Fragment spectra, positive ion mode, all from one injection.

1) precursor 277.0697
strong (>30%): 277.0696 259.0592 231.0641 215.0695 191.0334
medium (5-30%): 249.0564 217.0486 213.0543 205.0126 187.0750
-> Composition C14H13O6+; not identified further. Observed at 4.8 min.

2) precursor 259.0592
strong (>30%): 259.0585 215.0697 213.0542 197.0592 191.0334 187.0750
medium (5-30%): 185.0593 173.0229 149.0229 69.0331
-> Composition C14H11O5+; not identified further. Observed at 4.8 min.

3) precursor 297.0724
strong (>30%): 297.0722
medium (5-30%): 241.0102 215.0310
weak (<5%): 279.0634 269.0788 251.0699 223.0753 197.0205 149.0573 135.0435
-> C15H14NaO5+; most likely C15H14O5 as [M+Na]+. No structure assigned. Observed at 4.9 min.

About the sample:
Source given for the study: environmental samples
Mass spectrometer: LTQ Orbitrap Elite
Sample metadata: method: LC-MS/MS positive mode, LTQ Orbitrap Elite; latitude and longitude as deposited: 32.87 N, 117.25 W; material: aerosol; setting: coastal air
Project: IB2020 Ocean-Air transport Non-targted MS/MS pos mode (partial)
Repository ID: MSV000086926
